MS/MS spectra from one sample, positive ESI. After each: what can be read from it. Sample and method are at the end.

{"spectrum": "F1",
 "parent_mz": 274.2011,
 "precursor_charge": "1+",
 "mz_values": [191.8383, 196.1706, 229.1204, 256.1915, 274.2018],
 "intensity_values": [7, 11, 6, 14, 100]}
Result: Ion formula C14H28NO4+; adduct and structure open. Eluted at 63 s.
Assigned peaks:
196.1706 C12H22NO+
256.1915 C14H26NO3+
274.2018 C14H28NO4+ (precursor)

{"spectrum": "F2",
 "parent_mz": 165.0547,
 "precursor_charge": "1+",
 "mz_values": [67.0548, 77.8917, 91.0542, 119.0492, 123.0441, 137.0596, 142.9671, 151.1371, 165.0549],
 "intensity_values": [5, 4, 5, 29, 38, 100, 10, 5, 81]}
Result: Ion formula C9H9O3+; adduct and structure open. Eluted at 69 s.
Assigned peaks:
67.0548 C5H7+
91.0542 C7H7+
119.0492 C8H7O+
123.0441 C7H7O2+
137.0596 C8H9O2+
165.0549 C9H9O3+ (precursor)

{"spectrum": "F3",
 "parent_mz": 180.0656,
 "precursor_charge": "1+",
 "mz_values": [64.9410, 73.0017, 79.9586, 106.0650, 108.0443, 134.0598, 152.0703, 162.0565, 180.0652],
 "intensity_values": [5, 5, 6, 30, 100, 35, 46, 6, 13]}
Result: Ion formula C9H10NO3+; adduct and structure open. Eluted at 74 s.
Assigned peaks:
106.0650 C7H8N+
108.0443 C6H6NO+
134.0598 C8H8NO+
152.0703 C8H10NO2+
180.0652 C9H10NO3+ (precursor)
Candidates, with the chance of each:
2-[2-formyl-5-(hydroxymethyl)pyrrol-1-yl]propanoic acid, CC(C(=O)O)n1c(C=O)ccc1CO as [M+H-H2O]+ (in silico): 17%
CC1C(=O)OCc2ccc(C=O)n21 as [M+H]+: 4%
none of these: 79%

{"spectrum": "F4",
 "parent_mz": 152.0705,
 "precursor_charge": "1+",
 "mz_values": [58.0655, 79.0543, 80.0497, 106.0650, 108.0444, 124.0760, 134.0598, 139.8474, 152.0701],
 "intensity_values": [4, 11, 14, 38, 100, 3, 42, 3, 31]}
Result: Ion formula C8H10NO2+; adduct and structure open. Possibly formed in the source. Eluted at 74 s.
Assigned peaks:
79.0543 C6H7+
80.0497 C5H6N+
106.0650 C7H8N+
108.0444 C6H6NO+
134.0598 C8H8NO+
152.0701 C8H10NO2+ (precursor)

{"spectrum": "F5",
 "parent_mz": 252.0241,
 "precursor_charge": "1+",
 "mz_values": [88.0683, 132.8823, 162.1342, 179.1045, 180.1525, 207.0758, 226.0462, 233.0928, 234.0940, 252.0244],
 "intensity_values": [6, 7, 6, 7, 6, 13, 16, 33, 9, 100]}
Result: Not annotated. Eluted at 97 s.

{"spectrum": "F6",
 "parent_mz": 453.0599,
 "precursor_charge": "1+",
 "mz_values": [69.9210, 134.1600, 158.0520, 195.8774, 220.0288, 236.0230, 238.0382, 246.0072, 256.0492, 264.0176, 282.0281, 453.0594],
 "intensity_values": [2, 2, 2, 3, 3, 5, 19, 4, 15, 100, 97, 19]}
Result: Unknown. Eluted at 98 s.

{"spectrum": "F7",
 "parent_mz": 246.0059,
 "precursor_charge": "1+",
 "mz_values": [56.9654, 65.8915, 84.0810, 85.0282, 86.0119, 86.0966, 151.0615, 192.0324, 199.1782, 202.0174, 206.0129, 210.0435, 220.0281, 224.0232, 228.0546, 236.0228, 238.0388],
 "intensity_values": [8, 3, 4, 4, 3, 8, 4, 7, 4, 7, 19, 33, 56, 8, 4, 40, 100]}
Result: Unassigned. Eluted at 100 s.

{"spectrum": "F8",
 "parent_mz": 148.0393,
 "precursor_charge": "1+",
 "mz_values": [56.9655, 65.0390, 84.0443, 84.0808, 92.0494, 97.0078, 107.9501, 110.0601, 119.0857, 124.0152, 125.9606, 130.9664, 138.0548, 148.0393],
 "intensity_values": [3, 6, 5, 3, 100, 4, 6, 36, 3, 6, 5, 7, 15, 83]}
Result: Ion formula C8H6NO2+; adduct and structure open. Eluted at 102 s.
Assigned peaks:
65.0390 C5H5+
92.0494 C6H6N+
148.0393 C8H6NO2+ (precursor)

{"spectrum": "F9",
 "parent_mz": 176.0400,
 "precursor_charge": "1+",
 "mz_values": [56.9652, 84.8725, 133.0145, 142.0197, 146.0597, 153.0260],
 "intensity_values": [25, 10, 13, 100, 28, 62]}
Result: Not annotated. Eluted at 103 s.

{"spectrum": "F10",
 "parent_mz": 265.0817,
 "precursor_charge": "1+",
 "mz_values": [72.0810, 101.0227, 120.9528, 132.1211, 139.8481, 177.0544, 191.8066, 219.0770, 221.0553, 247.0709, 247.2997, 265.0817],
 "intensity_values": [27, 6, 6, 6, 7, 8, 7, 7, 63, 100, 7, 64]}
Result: Tentative composition C12H13N2O5+. Eluted at 116 s.
Assigned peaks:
101.0227 C4H5O3+
177.0544 C10H9O3+
219.0770 C11H11N2O3+
221.0553 C10H9N2O4+
247.0709 C12H11N2O4+
265.0817 C12H13N2O5+ (precursor)

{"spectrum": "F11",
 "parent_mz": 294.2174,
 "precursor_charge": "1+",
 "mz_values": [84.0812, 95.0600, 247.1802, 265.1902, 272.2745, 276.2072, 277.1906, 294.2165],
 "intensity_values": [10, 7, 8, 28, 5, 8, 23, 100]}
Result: Ion formula C16H28N3O2+; adduct and structure open. Eluted at 130 s.
Assigned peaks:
84.0812 C5H10N+
95.0600 C5H7N2+
247.1802 C15H23N2O+
265.1902 C15H25N2O2+
276.2072 C16H26N3O+
277.1906 C16H25N2O2+
294.2165 C16H28N3O2+ (precursor)

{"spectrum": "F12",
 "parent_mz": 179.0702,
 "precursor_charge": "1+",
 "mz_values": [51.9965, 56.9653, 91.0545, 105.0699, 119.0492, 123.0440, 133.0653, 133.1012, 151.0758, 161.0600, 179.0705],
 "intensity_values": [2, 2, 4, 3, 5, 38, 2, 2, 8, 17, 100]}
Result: Ion C10H11O3+, likely [M+H]+ of C10H10O3; structure open. Eluted at 133 s.
Assigned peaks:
91.0545 C7H7+
105.0699 C8H9+
119.0492 C8H7O+
123.0440 C7H7O2+
133.0653 C9H9O+
151.0758 C9H11O2+
161.0600 C10H9O2+
179.0705 C10H11O3+ (precursor)
Candidates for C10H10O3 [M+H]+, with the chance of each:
5,6-dihydroxy-2-methyl-2,3-dihydroinden-1-one, CC1Cc2cc(O)c(O)cc2C1=O: 18%
3-(3,4-dihydroxyphenyl)-2-methylprop-2-enal, CC(C=O)=Cc1ccc(O)c(O)c1: 4%
6,7-dihydroxy-3,4-dihydro-2H-naphthalen-1-one, O=C1CCCc2cc(O)c(O)cc21: 3%
none of these: 75%

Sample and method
Species: Mus musculus
Mass spectrometer: Q Exactive
Strain: C57BL/6N
Method: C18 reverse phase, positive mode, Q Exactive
Social defeat: SD
Latitude and longitude as deposited: 40.10 N, 107.25 W
Material: feces
Time: day -1
Setting: chronic disruption of rhythms
Treatment: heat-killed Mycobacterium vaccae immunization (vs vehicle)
Title: ONR Primary - Stool
MassIVE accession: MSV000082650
